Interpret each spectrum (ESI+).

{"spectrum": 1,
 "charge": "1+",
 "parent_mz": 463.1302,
 "msms": [[91.057, 13, "C4H11S+"], [149.044, 5], [167.055, 19], [223.063, 55], [225.043, 49], [227.022, 9], [268.979, 4], [281.051, 9], [283.029, 8], [285.010, 16], [297.082, 7], [299.061, 100, "C16H13NO3S+•"], [355.070, 18, "C19H13F2N2OS+ (loss of C4H9FO2)"], [359.029, 4, "C17H9F2N2O3S+ (loss of C6H13F)"], [373.077, 3]]}
Call: The ion is C23H22F3N2O3S+. tR 566 s.

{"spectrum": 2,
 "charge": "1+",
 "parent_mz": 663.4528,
 "msms": [[327.078, 22], [383.141, 38, "C22H24O4P+"], [439.203, 56, "C26H32O4P+"], [495.265, 100, "C30H40O4P+ (loss of C12H24)"], [551.327, 44, "C34H48O4P+ (loss of C8H16)"], [607.390, 28, "C38H56O4P+ (loss of C4H8)"], [663.454, 9, "C42H64O4P+ (precursor)"]]}
Call: [M+H]+, C42H63O4P, CC(C)(C)c1ccc(OP(=O)(Oc2ccc(C(C)(C)C)cc2C(C)(C)C)Oc2ccc(C(C)(C)C)cc2C(C)(C)C)c(C(C)(C)C)c1, Tris(2,4-di-tert-butylphenyl)phosphate [level 2]. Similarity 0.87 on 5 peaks. tR 683 s.

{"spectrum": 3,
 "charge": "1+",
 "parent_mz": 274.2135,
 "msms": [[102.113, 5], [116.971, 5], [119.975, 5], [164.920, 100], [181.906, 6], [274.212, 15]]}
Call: Unassigned. tR 521 s.

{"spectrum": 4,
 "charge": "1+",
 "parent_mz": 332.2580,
 "msms": [[81.070, 3], [83.086, 5, "C6H11+"], [95.085, 7, "C7H11+"], [100.075, 3], [105.033, 56, "C7H5O+"], [168.174, 18, "C11H22N+ (loss of C10H12O2)"], [170.190, 4, "C11H24N+ (loss of C10H10O2)"], [182.190, 90, "C12H24N+ (loss of C9H10O2)"], [208.206, 20, "C14H26N+ (loss of C7H8O2)"], [226.216, 23, "C14H28NO+ (loss of C7H6O)"], [332.258, 100, "C21H34NO2+ (precursor)"]]}
Call: The ion is C21H34NO2+. tR 501 s.

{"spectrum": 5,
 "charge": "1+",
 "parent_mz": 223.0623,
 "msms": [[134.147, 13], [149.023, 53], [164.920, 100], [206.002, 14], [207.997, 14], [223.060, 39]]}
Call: Unassigned. tR 616 s.

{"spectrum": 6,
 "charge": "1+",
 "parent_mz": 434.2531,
 "msms": [[285.111, 5], [301.107, 9], [315.122, 3], [316.130, 61, "C18H20O5+•"], [332.125, 3], [347.148, 19, "C19H23O6+ (loss of C5H13N)"], [386.208, 7], [402.203, 18, "C23H30O6+•"], [417.227, 100, "C24H33O6+ (loss of NH3)"]]}
Call: Neutral formula C24H32O6 ([M+NH4]+); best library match schisandrin A, SMILES COc1cc2c(c(OC)c1OC)-c1c(cc(OC)c(OC)c1OC)CC(C)C(C)C2. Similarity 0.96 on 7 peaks. tR 510 s.

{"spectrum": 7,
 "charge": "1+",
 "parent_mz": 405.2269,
 "msms": [[219.065, 4, "C12H11O4+ (loss of C11H22O2)"], [233.080, 24, "C13H13O4+ (loss of C10H20O2)"], [275.127, 100, "C16H19O4+ (loss of C7H14O2)"], [317.138, 94, "C18H21O5+ (loss of C5H12O)"], [331.190, 6, "C20H27O4+ (loss of C3H6O2)"], [349.164, 25, "C19H25O6+ (loss of C4H8)"]]}
Call: Ion C23H33O6+, likely [M+H]+ of C23H32O6; structure open. tR 564 s.
Possible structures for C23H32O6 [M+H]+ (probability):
  CCCC(CC(=O)OC)c1c(O)c(CC=C(C)C)c(O)c2c1OC(C)C(C)C2=O 0.18
  CCCC(CC(=O)OC)c1c2c(c(O)c3c1OC(C)C(C)C3=O)CCC(C)(C)O2 0.08
  not listed 0.74

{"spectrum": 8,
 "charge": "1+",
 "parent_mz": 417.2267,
 "msms": [[285.112, 14, "C17H17O4+ (loss of C7H16O2)"], [301.107, 27, "C17H17O5+ (loss of C7H16O)"], [315.122, 7, "C18H19O5+ (loss of C6H14O)"], [316.130, 100, "C18H20O5+•"], [317.101, 4, "C17H17O6+ (loss of C7H16)"], [332.125, 5], [345.132, 4, "C19H21O6+ (loss of C5H12)"], [347.149, 24, "C19H23O6+ (loss of C5H10)"], [355.153, 4, "C21H23O5+ (loss of C3H10O)"], [371.185, 4, "C22H27O5+ (loss of C2H6O)"], [386.208, 11, "C23H30O5+•"], [387.178, 3], [402.203, 27, "C23H30O6+•"], [417.226, 81, "C24H33O6+ (precursor)"]]}
Call: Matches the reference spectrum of schisandrin A. Formula C24H32O6, ion [M+H]+, structure COc1cc2c(c(OC)c1OC)-c1c(cc(OC)c(OC)c1OC)CC(C)C(C)C2. tR 504 s.

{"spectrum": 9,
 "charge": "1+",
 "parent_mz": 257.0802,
 "msms": [[117.033, 3, "C8H5O+ (loss of C7H8O3)"], [119.050, 2, "C8H7O+ (loss of C7H6O3)"], [137.023, 54, "C7H5O3+ (loss of C8H8O)"], [147.044, 28, "C9H7O2+ (loss of C6H6O2)"], [211.075, 6, "C14H11O2+ (loss of CH2O2)"], [239.069, 8, "C15H11O3+ (loss of H2O)"], [242.057, 3], [257.080, 100, "C15H13O4+ (precursor)"]]}
Call: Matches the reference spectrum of isoliquiritigenin. Formula C15H12O4, ion [M+H]+, structure O=C(C=Cc1ccc(O)cc1)c1ccc(O)cc1O. Alternative with the same formula: Liquiritigenin (O=C1CC(c2ccc(O)cc2)Oc2cc(O)ccc21). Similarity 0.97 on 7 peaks. tR 497 s.

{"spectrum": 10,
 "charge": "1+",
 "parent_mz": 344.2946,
 "msms": [[79.055, 3, "C6H7+"], [81.033, 2, "C5H5O+"], [81.070, 4, "C6H9+"], [84.081, 2, "C5H10N+"], [86.096, 11, "C5H12N+"], [93.070, 2, "C7H9+"], [95.085, 4, "C7H11+"], [97.102, 2, "C7H13+"], [107.049, 2, "C7H7O+"], [107.085, 4, "C8H11+"], [109.101, 2, "C8H13+"], [112.076, 17, "C6H10NO+"], [121.101, 3, "C9H13+"], [135.116, 3, "C10H15+"], [147.117, 2, "C11H15+ (loss of C12H23NO)"], [280.348, 2], [304.737, 2], [344.295, 100, "C23H38NO+ (precursor)"]]}
Call: The ion is C23H38NO+. Class: Piperidines. tR 544 s.

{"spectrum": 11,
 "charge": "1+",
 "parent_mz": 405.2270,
 "msms": [[233.080, 14, "C13H13O4+ (loss of C10H20O2)"], [235.097, 4, "C13H15O4+ (loss of C10H18O2)"], [247.097, 6, "C14H15O4+ (loss of C9H18O2)"], [251.092, 8, "C13H15O5+ (loss of C10H18O)"], [265.106, 4, "C14H17O5+ (loss of C9H16O)"], [275.091, 32, "C15H15O5+ (loss of C8H18O)"], [275.127, 6], [289.143, 32, "C17H21O4+ (*c1c(OC)c(CC=C(C)C)c(O)c2c1OC(C)C(C)C2=O)"], [293.101, 13, "C15H17O6+ (loss of C8H16)"], [303.159, 23, "C18H23O4+ (loss of C5H10O2)"], [317.138, 7], [331.154, 26, "C19H23O5+ (loss of C4H10O)"], [345.205, 24, "C21H29O4+ (*C(CCC)c1c(OC)c(CC=C(C)C)c(O)c2c1OC(C)C(C)C2=O)"], [349.164, 100, "C19H25O6+ (*Cc1c(O)c2c(c(C(CCC)CC(=O)O)c1OC)OC(C)C(C)C2=O)"], [387.216, 4, "C23H31O5+ (loss of H2O)"]]}
Call: [M+H]+, C23H32O6, CCCC(CC(=O)O)c1c(OC)c(CC=C(C)C)c(O)c2c1OC(C)C(C)C2=O, 3-[5-hydroxy-7-methoxy-2,3-dimethyl-6-(3-methylbut-2-enyl)-4-oxo-2,3-dihydrochromen-8-yl]hexanoic acid [level 2]. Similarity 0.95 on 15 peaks. tR 551 s.

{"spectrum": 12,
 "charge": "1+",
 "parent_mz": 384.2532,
 "msms": [[81.070, 4, "C6H9+"], [86.096, 29, "C5H12N+"], [123.044, 6, "C7H7O2+"], [128.107, 3, "C7H14NO+"], [131.049, 12, "C9H7O+"], [135.044, 100, "C8H7O2+"], [149.059, 4, "C9H9O2+"], [157.065, 3], [161.060, 14, "C10H9O2+"], [173.059, 6, "C11H9O2+"], [175.075, 7, "C11H11O2+"], [187.075, 12, "C12H11O2+ (loss of C12H23NO)"], [283.169, 19, "C19H23O2+ (loss of C5H11NO)"], [311.164, 5, "C20H23O3+ (loss of C4H11N)"], [384.253, 69, "C24H34NO3+ (precursor)"]]}
Call: guineensine, C24H33NO3, [M+H]+, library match (level 2). SMILES C(NC(=O)C=CC=CCCCCCCC=Cc1ccc2c(c1)OCO2)C(C)C Chain, branch and double-bond positions are not determined. tR 558 s.

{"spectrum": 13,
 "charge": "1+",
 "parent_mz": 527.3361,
 "msms": [[233.081, 24, "C13H13O4+"], [275.127, 94, "C16H19O4+"], [301.144, 7], [317.138, 100, "C18H21O5+"], [335.148, 69, "C18H23O6+ (loss of C14H24)"], [361.164, 4], [399.251, 4], [459.273, 25, "C27H39O6+ (loss of C5H8)"]]}
Call: The ion is C32H47O6+. tR 586 s.

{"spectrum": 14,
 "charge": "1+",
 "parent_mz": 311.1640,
 "msms": [[121.065, 6, "C8H9O+ (loss of C12H14O2)"], [135.044, 6, "C8H7O2+ (loss of C12H16O)"], [142.078, 10], [157.101, 13, "C12H13+ (loss of C8H10O3)"], [177.127, 12, "C12H17O+ (loss of C8H6O2)"], [189.054, 6, "C11H9O3+ (loss of C9H14)"], [201.091, 11, "C13H13O2+ (loss of C7H10O)"], [203.070, 10, "C12H11O3+ (loss of C8H12)"], [211.075, 4, "C14H11O2+ (loss of C6H12O)"], [229.086, 100, "C14H13O3+ (loss of C6H10)"], [243.101, 13, "C15H15O3+ (loss of C5H8)"], [255.101, 16, "C16H15O3+ (*C1CC(C)(C=C)c2c(c3c(C)cccc3oc2=O)O1)"], [311.164, 12, "C20H23O3+ (precursor)"]]}
Call: [M+H]+ of 4-ethenyl-4,10-dimethyl-2-(2-methylprop-1-enyl)-2,3-dihydropyrano[3,2-c]chromen-5-one (C20H22O3); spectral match. C=CC1(C)CC(C=C(C)C)Oc2c1c(=O)oc1cccc(C)c21. tR 546 s.

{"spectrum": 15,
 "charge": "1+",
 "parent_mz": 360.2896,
 "msms": [[79.054, 5, "C6H7+"], [81.070, 7, "C6H9+"], [84.081, 4, "C5H10N+"], [85.065, 8, "C5H9O+"], [86.096, 27, "C5H12N+"], [91.054, 8, "C7H7+"], [93.070, 6, "C7H9+"], [95.086, 4, "C7H11+"], [105.070, 4, "C8H9+"], [107.049, 7, "C7H7O+"], [107.085, 4, "C8H11+"], [112.076, 17, "C6H10NO+"], [133.102, 4, "C10H13+"], [161.132, 4, "C12H17+ (loss of C11H21NO2)"], [189.126, 4], [274.216, 5], [292.227, 7], [360.290, 100, "C23H38NO2+ (precursor)"]]}
Call: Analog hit: FA 20:3;O2 amide of piperidine | [M+H-H2O]+ | delta -28.0313 | -C2H4. Ion formula C23H38NO2+. The formula is firmer than the structure. tR 543 s.

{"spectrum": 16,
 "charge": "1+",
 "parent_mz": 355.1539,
 "msms": [[135.044, 22, "C8H7O2+"], [142.078, 5], [147.080, 5, "C10H11O+"], [157.101, 8, "C12H13+ (loss of C9H10O5)"], [161.096, 10, "C11H13O+ (loss of C10H10O4)"], [189.091, 14, "C12H13O2+ (loss of C9H10O3)"], [201.054, 34, "C12H9O3+ (loss of C9H14O2)"], [201.090, 5, "C13H13O2+ (loss of C8H10O3)"], [203.069, 8, "C12H11O3+ (loss of C9H12O2)"], [215.070, 6, "C13H11O3+ (loss of C8H12O2)"], [227.070, 10, "C14H11O3+ (loss of C7H12O2)"], [229.086, 100, "C14H13O3+ (loss of C7H10O2)"], [241.087, 6], [267.101, 5, "C17H15O3+ (loss of C4H8O2)"], [295.132, 12, "C19H19O3+ (loss of C2H4O2)"], [305.117, 10, "C20H17O3+ (loss of CH6O2)"], [323.128, 24, "C20H19O4+ (loss of CH4O)"], [355.154, 12, "C21H23O5+ (precursor)"]]}
Call: The ion is C21H23O5+. tR 514 s.

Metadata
Acquired on: Q Exactive
Preparation in this study: NIH natural product mixture, reversed-phase LC-MS/MS on Q Exactive in data-dependent mode, positive mode, with post-column infusion of salt solution or water; triplicate injections.
Material: NIH natural product standard mixture
Treatment: post-column ammonium acetate
Dataset: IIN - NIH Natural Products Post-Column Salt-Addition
